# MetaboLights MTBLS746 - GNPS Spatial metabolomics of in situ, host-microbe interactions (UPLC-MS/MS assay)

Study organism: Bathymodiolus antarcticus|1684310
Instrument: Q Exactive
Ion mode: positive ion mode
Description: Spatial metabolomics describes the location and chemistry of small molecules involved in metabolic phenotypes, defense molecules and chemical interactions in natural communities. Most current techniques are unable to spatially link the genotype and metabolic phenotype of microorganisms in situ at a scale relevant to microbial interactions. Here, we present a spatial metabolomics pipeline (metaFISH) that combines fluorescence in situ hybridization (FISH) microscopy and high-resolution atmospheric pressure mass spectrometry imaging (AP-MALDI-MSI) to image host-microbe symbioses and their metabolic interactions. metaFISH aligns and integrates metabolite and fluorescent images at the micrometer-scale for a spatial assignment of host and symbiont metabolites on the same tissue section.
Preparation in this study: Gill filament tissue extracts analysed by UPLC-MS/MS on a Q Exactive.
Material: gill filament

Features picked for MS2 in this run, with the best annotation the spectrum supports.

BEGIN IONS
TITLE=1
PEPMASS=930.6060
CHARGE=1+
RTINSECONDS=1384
67.0549 24 C5H7+
69.0706 24 C5H9+
79.0549 17 C6H7+
81.0705 36 C6H9+
83.0861 24 C6H11+
91.0548 22 C7H7+
93.0704 21 C7H9+
95.0859 41 C7H11+
96.8934 7
97.1017 21 C7H13+
105.0702 16 C8H9+
107.0859 14 C8H11+
109.1015 29 C8H13+
117.0700 5 C9H9+
119.0858 21 C9H11+
121.1014 24 C9H13+
123.1169 14 C9H15+
131.0857 10 C10H11+
133.1013 20 C10H13+
135.1169 15 C10H15+
147.1171 9 C11H15+
163.1483 10 C12H19+
171.1167 4 C13H15+
184.0734 20 C5H15NO4P+
203.1792 16 C15H23+
293.2840 17 C20H37O+
318.3152 30
367.3204 100 C23H43O3+
421.3310 5 C26H45O4+
653.5495 46 C36H78O7P+
END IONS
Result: Composition C49H89NO13P+; not identified further. Likely class: Glycerophospholipids. Confidence 1.00.

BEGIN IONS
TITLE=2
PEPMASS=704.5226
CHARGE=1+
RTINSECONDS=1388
55.0550 4 C4H7+
57.0707 27 C4H9+
67.0549 13 C5H7+
69.0706 16 C5H9+
71.0862 26 C5H11+
81.0705 29 C6H9+
83.0861 28 C6H11+
85.1018 13 C6H13+
95.0861 32 C7H11+
97.1017 22 C7H13+
109.1015 17 C8H13+
111.1172 9 C8H15+
121.1014 14 C9H13+
123.1171 13 C9H15+
135.1169 10 C10H15+
137.1324 9 C10H17+
149.1325 5 C11H17+
184.0733 21 C5H15NO4P+
219.2109 6 C16H27+
237.2212 16 C16H29O+
253.2525 12 C17H33O+
311.2576 4
327.2893 6 C20H39O3+
563.5030 100 C36H67O4+
END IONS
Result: Composition C38H75NO8P+; not identified further. Likely class: Glycerophospholipids. Confidence 1.00.

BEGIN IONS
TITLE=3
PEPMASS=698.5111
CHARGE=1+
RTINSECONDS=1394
55.0550 10 C4H7+
57.0707 25 C4H9+
67.0550 40 C5H7+
69.0707 27 C5H9+
79.0548 36 C6H7+
81.0705 80 C6H9+
83.0862 23 C6H11+
85.0654 12 C5H9O+
91.0548 12 C7H7+
93.0704 67 C7H9+
95.0860 64 C7H11+
97.0652 26 C6H9O+
97.1016 13 C7H13+
105.0702 13 C8H9+
107.0860 53 C8H11+
109.1014 34 C8H13+
117.0701 11 C9H9+
119.0859 17 C9H11+
121.1014 53 C9H13+
129.0549 30 C6H9O3+
131.0857 20 C10H11+
133.1013 11 C10H13+
135.1168 32 C10H15+
145.1012 16 C11H13+
149.0961 11 C10H13O+
149.1327 15 C11H17+
159.1168 27 C12H15+
161.1327 12 C12H17+
173.1326 13 C13H17+
177.1639 59 C13H21+
243.2108 40 C18H27+
266.2841 58 C18H36N+
279.2682 13 C19H35O+
335.2580 100 C21H35O3+
364.2607 70 C22H36O4+•
555.5328 15
END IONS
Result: Composition C39H73NO7P+; not identified further. Likely class: Glycerophospholipids. Confidence 0.99.

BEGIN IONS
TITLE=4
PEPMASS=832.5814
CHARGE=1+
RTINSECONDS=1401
81.0704 4 C6H9+
86.0970 39 C5H12N+
95.0860 7 C7H11+
146.9817 100 C2H5NaO4P+
184.0733 32
491.2519 5
627.5339 17 C39H72NaO4+
649.5156 54
END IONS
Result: Likely formula C46H84NO8P ([M+Na]+, ion C46H84NNaO8P+). Likely class: Glycerophospholipids. Confidence 0.92.

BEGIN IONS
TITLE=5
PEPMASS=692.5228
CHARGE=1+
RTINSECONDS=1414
57.0707 35 C4H9+
67.0549 7 C5H7+
69.0705 10 C5H9+
71.0862 37 C5H11+
81.0704 22 C6H9+
83.0861 23 C6H11+
85.1017 29 C6H13+
95.0860 39 C7H11+
97.1016 13 C7H13+
99.1173 4 C7H15+
109.1015 25 C8H13+
111.1171 5 C8H15+
123.1171 15 C9H15+
137.1325 8 C10H17+
221.2262 4 C16H29+
239.2368 29 C16H31O+
282.2789 11 C18H36NO+
313.2732 10
551.5031 100 C35H67O4+
END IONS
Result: Lipid: PE 32:0 (C37H74NO8P, [M+H]+).

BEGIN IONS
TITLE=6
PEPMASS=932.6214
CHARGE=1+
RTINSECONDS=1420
67.0549 16 C5H7+
69.0705 11 C5H9+
79.0548 10 C6H7+
81.0704 23 C6H9+
83.0861 19 C6H11+
85.1017 5 C6H13+
93.0704 25 C7H9+
95.0860 32 C7H11+
97.1016 17 C7H13+
105.0704 5 C8H9+
107.0859 15 C8H11+
109.1015 17 C8H13+
111.1172 7 C8H15+
121.1015 23 C9H13+
123.1171 8 C9H15+
135.1169 12 C10H15+
149.1325 7 C11H17+
177.1638 15 C13H21+
271.2414 4
275.2734 5 C20H35+
293.2835 16
367.3203 16 C23H43O3+
655.5652 100
END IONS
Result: Level 3: PI 40:4 | C49H87O13P | [M+NH4]+.

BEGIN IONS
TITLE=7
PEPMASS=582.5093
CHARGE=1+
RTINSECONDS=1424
67.0550 6 C5H7+
69.0706 8 C5H9+
81.0705 11 C6H9+
83.0861 11 C6H11+
95.0860 10 C7H11+
97.1017 9 C7H13+
109.1015 6 C8H13+
121.1014 10 C9H13+
123.1171 6 C9H15+
135.1169 9 C10H15+
149.1326 5 C11H17+
219.2107 5 C16H27+
237.2213 8 C16H29O+
311.2578 100 C19H35O3+
547.4719 11 C35H63O4+ (H2O + NH3 lost)
END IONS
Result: Lipid: DG 16:1_16:1 (C35H64O5, [M+NH4]+).

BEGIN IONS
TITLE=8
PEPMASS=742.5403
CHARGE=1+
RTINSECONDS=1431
57.0707 20 C4H9+
67.0549 11 C5H7+
69.0706 7 C5H9+
71.0862 21 C5H11+
79.0548 9 C6H7+
81.0705 20 C6H9+
83.0861 12 C6H11+
85.1018 15 C6H13+
86.0970 4 C5H12N+
93.0704 17 C7H9+
95.0860 27 C7H11+
97.1016 9 C7H13+
107.0859 11 C8H11+
109.1016 16 C8H13+
121.1014 12 C9H13+
123.1171 9 C9H15+
135.1169 9 C10H15+
184.0734 100 C5H15NO4P+
205.1950 7 C15H25+
239.2369 8 C16H31O+
271.2417 5
313.2734 67
332.2943 5
341.3046 13
367.2841 5 C22H39O4+
601.5186 23 C39H69O4+
END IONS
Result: Composition C41H77NO8P+; not identified further. Likely class: Glycerophospholipids. Confidence 1.00.

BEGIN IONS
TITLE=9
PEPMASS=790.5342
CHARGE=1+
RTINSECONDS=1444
86.0970 8 C5H12N+
120.9664 40
164.0083 44
184.0733 100 C5H15NO4P+
185.0768 43
186.0777 42 C8H12NO4+
187.0810 9
318.3152 4
339.2891 7
367.3203 7
627.5339 11
649.5157 51
END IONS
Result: Formula only (level 4): ion C45H77NO8P+; adduct uncertain.

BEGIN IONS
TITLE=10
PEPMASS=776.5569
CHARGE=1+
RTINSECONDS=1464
55.0551 5 C4H7+
67.0550 18 C5H7+
69.0706 7 C5H9+
79.0549 13 C6H7+
81.0705 18 C6H9+
83.0860 4 C6H11+
86.0969 6 C5H12N+
91.0547 13 C7H7+
93.0704 18 C7H9+
95.0860 18 C7H11+
97.0653 6 C6H9O+
105.0702 9 C8H9+
107.0859 10 C8H11+
109.1015 8 C8H13+
117.0701 9 C9H9+
119.0858 13 C9H11+
121.1014 9 C9H13+
129.0548 9 C6H9O3+
129.0700 4 C10H9+
131.0856 13 C10H11+
133.1013 8 C10H13+
135.1168 5 C10H15+
145.1013 8 C11H13+
147.1167 5 C11H15+
159.1168 6 C12H15+
184.0734 100 C5H15NO4P+
185.0768 30
186.0776 22
187.0810 4
201.1637 5 C15H21+
320.3308 16
359.2577 22
418.3078 18 C22H45NO4P+
END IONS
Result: Composition C45H79NO7P+; not identified further. Likely class: Glycerophospholipids. Confidence 0.98.

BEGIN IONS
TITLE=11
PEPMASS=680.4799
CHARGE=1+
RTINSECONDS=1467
81.0704 5 C6H9+
95.0860 5 C7H11+
439.2028 12
495.2657 100 C30H40O4P+
551.3282 65 C34H48O4P+
607.3916 16 C38H56O4P+ (C4H11N lost)
END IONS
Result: Composition C42H67NO4P+; not identified further. Another ion of the same compound would help confirm this. Confidence 0.93.

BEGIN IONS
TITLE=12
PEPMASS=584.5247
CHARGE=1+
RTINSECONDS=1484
57.0343 5 C3H5O+
57.0707 19 C4H9+
67.0549 8 C5H7+
69.0706 13 C5H9+
71.0862 19 C5H11+
81.0705 21 C6H9+
83.0861 18 C6H11+
85.1018 14 C6H13+
95.0860 23 C7H11+
97.1017 15 C7H13+
109.1016 14 C8H13+
111.1173 4 C8H15+
121.1015 12 C9H13+
123.1171 12 C9H15+
135.1169 9 C10H15+
137.1324 6 C10H17+
149.1325 6 C11H17+
219.2112 5 C16H27+
237.2216 7 C16H29O+
239.2370 7 C16H31O+
257.2473 6
311.2578 94 C19H35O3+
313.2735 100 C19H37O3+
318.3156 6 C22H40N+
549.4876 22 C35H65O4+ (H2O + NH3 lost)
END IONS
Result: Level 3: DG 16:0_16:1 | C35H66O5 | [M+NH4]+.

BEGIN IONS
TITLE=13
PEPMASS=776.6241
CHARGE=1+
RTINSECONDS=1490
57.0707 8 C4H9+
67.0549 12 C5H7+
69.0342 5 C4H5O+
69.0706 9 C5H9+
71.0862 6 C5H11+
79.0549 6 C6H7+
80.9485 4
81.0705 18 C6H9+
83.0862 12 C6H11+
85.1018 7 C6H13+
86.0970 5
93.0704 7 C7H9+
95.0860 24 C7H11+
97.0652 4 C6H9O+
97.1017 11 C7H13+
107.0860 4 C8H11+
109.1016 15 C8H13+
111.1171 5 C8H15+
119.0859 4 C9H11+
120.9664 44
121.1014 8 C9H13+
123.1172 7 C9H15+
135.1172 6 C10H15+
145.9976 7
164.0083 37
184.0734 100
185.0767 10
186.0781 6
254.8237 6
305.2841 4 C21H37O+
327.2891 87 C20H39O3+
385.2727 6
467.2534 12
579.5348 25 C37H71O4+
635.5375 13
733.5101 6
END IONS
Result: monogalactosyldiacylglycerol; MGDG 17:0_17:0; C43H82O10; [M+NH4]+.

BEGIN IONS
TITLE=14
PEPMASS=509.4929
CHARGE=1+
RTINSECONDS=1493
57.0343 30 C3H5O+
57.0707 93 C4H9+
69.0706 6 C5H9+
71.0862 100 C5H11+
81.0705 4 C6H9+
83.0861 6 C6H11+
85.1018 70 C6H13+
93.0371 4
95.0861 6 C7H11+
97.1017 6 C7H13+
99.1173 6 C7H15+
109.1015 4 C8H13+
END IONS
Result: Tentative composition C33H65O3+. Confidence 0.80.

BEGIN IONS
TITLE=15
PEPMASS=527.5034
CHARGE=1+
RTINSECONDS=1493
57.0343 18 C3H5O+
57.0707 54 C4H9+
69.0706 12 C5H9+
71.0862 57 C5H11+
75.0447 9 C3H7O2+
81.0705 14 C6H9+
83.0861 12 C6H11+
85.1018 38 C6H13+
95.0860 16 C7H11+
97.1017 13 C7H13+
109.1016 12 C8H13+
111.1172 9 C8H15+
123.1172 8 C9H15+
137.1326 4 C10H17+
243.2321 7 C15H31O2+
299.2579 100 C18H35O3+
END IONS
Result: Composition C33H67O4+; not identified further. Likely class: Glycerolipids. Confidence 1.00.

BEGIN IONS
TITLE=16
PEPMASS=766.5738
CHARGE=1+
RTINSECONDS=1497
55.0551 20 C4H7+
57.0343 20 C3H5O+
57.0707 25 C4H9+
67.0550 80 C5H7+
69.0706 34 C5H9+
71.0862 22 C5H11+
79.0549 45 C6H7+
81.0705 94 C6H9+
83.0862 33 C6H11+
91.0547 23 C7H7+
93.0704 94 C7H9+
95.0860 100 C7H11+
97.0652 38 C6H9O+
97.1016 23 C7H13+
105.0702 27 C8H9+
107.0859 49 C8H11+
109.1015 60 C8H13+
119.0857 35 C9H11+
121.1014 81 C9H13+
129.0547 52 C6H9O3+
131.0856 35 C10H11+
133.1013 24 C10H13+
135.1168 41 C10H15+
145.1011 26 C11H13+
159.1168 27 C12H15+
184.0736 26 C5H15NO4P+
191.1791 25 C14H23+
257.2257 20
271.2416 23
306.3151 38
320.3309 22
349.2732 40
361.2740 22 C23H37O3+
363.2890 83
404.2921 50 C21H43NO4P+
418.3085 30 C22H45NO4P+
END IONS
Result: Composition C44H81NO7P+; not identified further. Likely class: Glycerophospholipids. Confidence 0.92.

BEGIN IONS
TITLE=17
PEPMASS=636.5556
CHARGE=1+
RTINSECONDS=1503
67.0549 8 C5H7+
69.0706 9 C5H9+
81.0705 15 C6H9+
83.0861 10 C6H11+
95.0861 16 C7H11+
97.0653 4 C6H9O+
97.1017 9 C7H13+
107.0859 4 C8H11+
109.1016 10 C8H13+
111.1172 4 C8H15+
121.1014 11 C9H13+
123.1171 6 C9H15+
135.1169 9 C10H15+
149.1326 4 C11H17+
219.2106 4 C16H27+
237.2213 5 C16H29O+
273.2574 5
311.2578 100
339.2889 7
365.3048 17 C23H41O3+
601.5193 5 C39H69O4+ (H2O + NH3 lost)
END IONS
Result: diacylglycerol; DG 16:1_20:2; C39H70O5; [M+NH4]+. Chain lengths come from the fragments; sn-positions and double-bond positions are open.

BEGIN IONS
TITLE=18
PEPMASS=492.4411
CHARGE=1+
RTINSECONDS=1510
57.0707 11 C4H9+
71.0862 9 C5H11+
80.9484 12
82.9454 9
85.1018 5 C6H13+
107.0495 100 C7H7O+
140.9036 4
149.0597 78 C9H9O2+
163.1117 11 C11H15O+
167.0703 8 C9H11O3+
198.8621 8
205.1222 5 C13H17O2+
END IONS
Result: Likely formula C31H54O3 ([M+NH4]+, ion C31H58NO3+). Likely class: Fatty Acyls. Confidence 0.98.
Ranked candidates for C31H54O3 [M+NH4]+: octadecyl 3-(3-tert-butyl-4-hydroxyphenyl)propanoate, CCCCCCCCCCCCCCCCCCOC(=O)CCc1ccc(O)c(C(C)(C)C)c1 (0.24) | tetradecyl 3-(3,5-ditert-butyl-4-hydroxyphenyl)propanoate, CCCCCCCCCCCCCCOC(=O)CCc1cc(C(C)(C)C)c(O)c(C(C)(C)C)c1 (0.15) | octadecan-2-yl 3-(3-tert-butyl-4-hydroxyphenyl)propanoate, CCCCCCCCCCCCCCCCC(C)OC(=O)CCc1ccc(O)c(C(C)(C)C)c1 (0.04) | not listed (0.57)
